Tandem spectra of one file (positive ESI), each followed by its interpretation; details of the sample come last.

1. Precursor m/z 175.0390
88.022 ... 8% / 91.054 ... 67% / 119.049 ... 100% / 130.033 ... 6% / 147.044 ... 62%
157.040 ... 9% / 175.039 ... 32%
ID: Composition C10H7O3+; not identified further. May be an in-source fragment. Elutes at 5.3 min.
Peak formulas, by exact mass: 91.054 C7H7+ loss of C3O3; 119.049 C8H7O+ loss of C2O2; 147.044 C9H7O2+ loss of CO; 175.039 precursor

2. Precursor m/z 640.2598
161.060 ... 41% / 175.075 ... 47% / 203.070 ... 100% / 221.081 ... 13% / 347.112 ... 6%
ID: C30H42NO14+; most likely C30H38O14 as [M+NH4]+. No structure assigned. Elutes at 5.3 min.
Peak formulas, by exact mass: 161.060 C10H9O2+; 175.075 C11H11O2+; 203.070 C12H11O3+; 221.081 C12H13O4+; 347.112 C18H19O7+

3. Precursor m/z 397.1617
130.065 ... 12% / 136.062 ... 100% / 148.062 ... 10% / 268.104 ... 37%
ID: C19H21N6O4+; most likely C19H20N6O4 as [M+H]+. No structure assigned. Likely class: Purine nucleosides. Elutes at 5.4 min.
Peak formulas, by exact mass: 130.065 C9H8N+; 136.062 C5H6N5+; 148.062 C6H6N5+; 268.104 C10H14N5O4+
Possible structures for C19H20N6O4 [M+H]+ (probability): OCC1OC(n2cnc3c(NCc4c[nH]c5ccccc45)ncnc32)C(O)C1O (in silico): 22%; not listed: 78%

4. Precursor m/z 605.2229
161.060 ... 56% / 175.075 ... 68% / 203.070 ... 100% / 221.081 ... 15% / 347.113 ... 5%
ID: C30H37O13+; most likely C30H36O13 as [M+H]+. No structure assigned. Elutes at 5.3 min.
Peak formulas, by exact mass: 161.060 C10H9O2+; 175.075 C11H11O2+; 203.070 C12H11O3+; 221.081 C12H13O4+; 347.113 C18H19O7+

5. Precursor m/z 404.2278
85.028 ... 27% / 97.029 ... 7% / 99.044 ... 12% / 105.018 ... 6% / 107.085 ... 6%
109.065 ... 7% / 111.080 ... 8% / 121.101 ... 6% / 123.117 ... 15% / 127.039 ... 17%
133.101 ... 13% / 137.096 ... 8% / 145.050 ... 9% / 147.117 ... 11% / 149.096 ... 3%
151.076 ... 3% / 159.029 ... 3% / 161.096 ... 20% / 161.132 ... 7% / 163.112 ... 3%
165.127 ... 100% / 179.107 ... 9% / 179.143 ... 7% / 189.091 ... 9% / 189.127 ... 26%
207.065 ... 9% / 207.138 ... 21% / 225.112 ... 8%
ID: C19H34NO8+; most likely C19H30O8 as [M+NH4]+. No structure assigned. Elutes at 5.4 min.
Peak formulas, by exact mass: 85.028 C4H5O2+; 97.029 C5H5O2+; 99.044 C5H7O2+; 105.018 C3H5O4+; 107.085 C8H11+; 109.065 C7H9O+; 111.080 C7H11O+; 121.101 C9H13+; 123.117 C9H15+; 127.039 C6H7O3+; 133.101 C10H13+; 137.096 C9H13O+; 145.050 C6H9O4+; 147.117 C11H15+; 161.096 C11H13O+; 161.132 C12H17+; 165.127 C11H17O+; 179.107 C11H15O2+; 179.143 C12H19O+; 189.091 C12H13O2+; 189.127 C13H17O+; 207.065 C11H11O4+; 207.138 C13H19O2+; 225.112 C12H17O4+
Possible structures for C19H30O8 [M+NH4]+ (probability): CC(=O)CCC1=C(C)C(=O)C(OC2OC(CO)C(O)C(O)C2O)CC1(C)C: 7%; CC(=O)C=CC12OC1(C)CC(OC1OC(CO)C(O)C(O)C1O)CC2(C)C: 3%; not listed: 90%

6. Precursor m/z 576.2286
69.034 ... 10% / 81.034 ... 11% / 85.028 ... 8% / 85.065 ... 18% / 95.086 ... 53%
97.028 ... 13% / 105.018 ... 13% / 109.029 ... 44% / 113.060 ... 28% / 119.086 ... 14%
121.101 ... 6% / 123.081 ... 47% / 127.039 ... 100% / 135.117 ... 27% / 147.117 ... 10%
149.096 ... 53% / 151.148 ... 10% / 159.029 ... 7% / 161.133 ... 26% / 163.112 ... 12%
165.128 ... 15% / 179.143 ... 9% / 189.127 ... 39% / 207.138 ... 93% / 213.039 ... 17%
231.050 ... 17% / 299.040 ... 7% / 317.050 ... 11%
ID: C25H38NO14+; most likely C25H34O14 as [M+NH4]+. No structure assigned. Elutes at 5.4 min.
Peak formulas, by exact mass: 69.034 C4H5O+; 81.034 C5H5O+; 85.028 C4H5O2+; 85.065 C5H9O+; 95.086 C7H11+; 97.028 C5H5O2+; 105.018 C3H5O4+; 109.029 C6H5O2+; 113.060 C6H9O2+; 119.086 C9H11+; 121.101 C9H13+; 123.081 C8H11O+; 127.039 C6H7O3+; 135.117 C10H15+; 147.117 C11H15+; 149.096 C10H13O+; 151.148 C11H19+; 159.029 C6H7O5+; 161.133 C12H17+; 163.112 C11H15O+; 165.128 C11H17O+; 179.143 C12H19O+; 189.127 C13H17O+; 207.138 C13H19O2+; 213.039 C9H9O6+; 231.050 C9H11O7+; 299.040 C12H11O9+; 317.050 C12H13O10+

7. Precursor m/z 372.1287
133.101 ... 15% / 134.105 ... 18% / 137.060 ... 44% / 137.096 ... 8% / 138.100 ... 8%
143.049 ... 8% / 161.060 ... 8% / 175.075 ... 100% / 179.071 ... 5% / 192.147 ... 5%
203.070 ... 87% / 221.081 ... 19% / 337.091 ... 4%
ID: C16H22NO9+; most likely C16H18O9 as [M+NH4]+. No structure assigned. Elutes at 5.3 min.
Peak formulas, by exact mass: 133.101 C10H13+; 137.060 C8H9O2+; 137.096 C9H13O+; 143.049 C10H7O+; 161.060 C10H9O2+; 175.075 C11H11O2+; 179.071 C10H11O3+; 203.070 C12H11O3+; 221.081 C12H13O4+

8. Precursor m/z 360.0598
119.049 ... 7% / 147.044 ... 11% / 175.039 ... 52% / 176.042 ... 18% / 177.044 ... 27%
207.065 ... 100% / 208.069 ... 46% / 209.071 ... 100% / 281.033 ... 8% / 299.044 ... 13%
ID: No confident match or formula. Elutes at 5.3 min.

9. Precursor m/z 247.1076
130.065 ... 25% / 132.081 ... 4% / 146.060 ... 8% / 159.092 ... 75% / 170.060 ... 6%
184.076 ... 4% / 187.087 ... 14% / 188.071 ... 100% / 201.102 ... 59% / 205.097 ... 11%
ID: C13H14N2O3, seen as [M+H]+. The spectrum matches N-Acetyltryptophan, c1ccc2c(CC(NC(C)=O)C(=O)O)c[nH]c2c1 (MSI level 2). Class: Organic acids and derivatives > Carboxylic acids and derivatives. Elutes at 5.4 min.
Peak formulas, by exact mass: 130.065 C9H8N+ indolylmethyl (quinolinium); 132.081 C9H10N+ (*Cc1c[nH]c2ccccc12); 146.060 C9H8NO+; 159.092 C10H11N2+ tryptophan immonium; 170.060 C11H8NO+ loss of C2H7NO2; 184.076 C12H10NO+ loss of CH5NO2; 187.087 C11H11N2O+ loss of C2H4O2; 188.071 C11H10NO2+ (*C(Cc1c[nH]c2ccccc12)C(=O)O); 201.102 C12H13N2O+ loss of CH2O2; 205.097 C11H13N2O2+ loss of C2H2O

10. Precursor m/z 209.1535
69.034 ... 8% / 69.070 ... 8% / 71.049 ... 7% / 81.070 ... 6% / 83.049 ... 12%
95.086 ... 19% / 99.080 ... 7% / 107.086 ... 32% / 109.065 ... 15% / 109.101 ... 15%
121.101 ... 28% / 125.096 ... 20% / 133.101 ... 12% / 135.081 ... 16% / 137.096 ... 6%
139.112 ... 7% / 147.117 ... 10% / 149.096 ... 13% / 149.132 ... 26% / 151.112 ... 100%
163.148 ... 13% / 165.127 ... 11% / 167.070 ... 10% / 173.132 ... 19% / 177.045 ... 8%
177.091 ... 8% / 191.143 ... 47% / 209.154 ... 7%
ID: Composition C13H21O2+; not identified further. Elutes at 5.4 min.
Peak formulas, by exact mass: 69.034 C4H5O+; 69.070 C5H9+; 71.049 C4H7O+; 81.070 C6H9+; 83.049 C5H7O+; 95.086 C7H11+; 99.080 C6H11O+; 107.086 C8H11+; 109.065 C7H9O+; 109.101 C8H13+; 121.101 C9H13+ loss of C4H8O2; 125.096 C8H13O+ loss of C5H8O; 133.101 C10H13+ loss of C3H8O2; 135.081 C9H11O+ loss of C4H10O; 137.096 C9H13O+ loss of C4H8O; 139.112 C9H15O+ loss of C4H6O; 147.117 C11H15+ loss of C2H6O2; 149.096 C10H13O+ loss of C3H8O; 149.132 C11H17+ loss of C2H4O2; 151.112 C10H15O+ loss of C3H6O; 163.148 C12H19+ loss of CH2O2; 165.127 C11H17O+ loss of C2H4O; 173.132 C13H17+ loss of 2 H2O; 191.143 C13H19O+ loss of H2O; 209.154 precursor

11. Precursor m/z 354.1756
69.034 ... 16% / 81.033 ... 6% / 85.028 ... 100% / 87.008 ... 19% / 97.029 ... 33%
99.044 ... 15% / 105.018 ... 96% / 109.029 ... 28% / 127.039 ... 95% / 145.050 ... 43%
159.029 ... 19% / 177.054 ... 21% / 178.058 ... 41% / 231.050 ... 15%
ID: C14H28NO9+; most likely C14H24O9 as [M+NH4]+. No structure assigned. Likely class: Fatty Acyls. Elutes at 5.3 min.
Peak formulas, by exact mass: 69.034 C4H5O+; 81.033 C5H5O+; 85.028 C4H5O2+; 87.008 C3H3O3+; 97.029 C5H5O2+; 99.044 C5H7O2+; 105.018 C3H5O4+; 109.029 C6H5O2+; 127.039 C6H7O3+; 145.050 C6H9O4+; 159.029 C6H7O5+; 177.054 C10H9O3+
Possible structures for C14H24O9 [M+NH4]+ (probability): CC(C)CCOC1OC(COC(=O)CC(=O)O)C(O)C(O)C1O (in silico): 7%; CCCCCOC1OC(COC(=O)CC(=O)O)C(O)C(O)C1O (in silico): 5%; not listed: 88%

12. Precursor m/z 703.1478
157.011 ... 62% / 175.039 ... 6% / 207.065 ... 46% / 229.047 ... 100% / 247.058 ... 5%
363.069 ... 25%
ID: Composition C30H32NaO18+; not identified further. Elutes at 5.4 min.
Peak formulas, by exact mass: 157.011 C4H6NaO5+; 175.039 C10H7O3+; 207.065 C11H11O4+; 229.047 C11H10NaO4+; 247.058 C11H12NaO5+; 363.069 C15H16NaO9+
Possible structures for C15H16O9 [2M+Na]+ (probability): Sinapoyl malate, COc1cc(C=CC(=O)OC(CC(=O)O)C(=O)O)cc(OC)c1O: 30%; not listed: 70%

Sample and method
Source: Arabidopsis thaliana
Mass spectrometer: Q Exactive
Genotype: tt4-2 mutant expressing kava SPS1
Data set: Expression of kava SPS1, SPS2, and CHS in Arabidopsis thaliana
MassIVE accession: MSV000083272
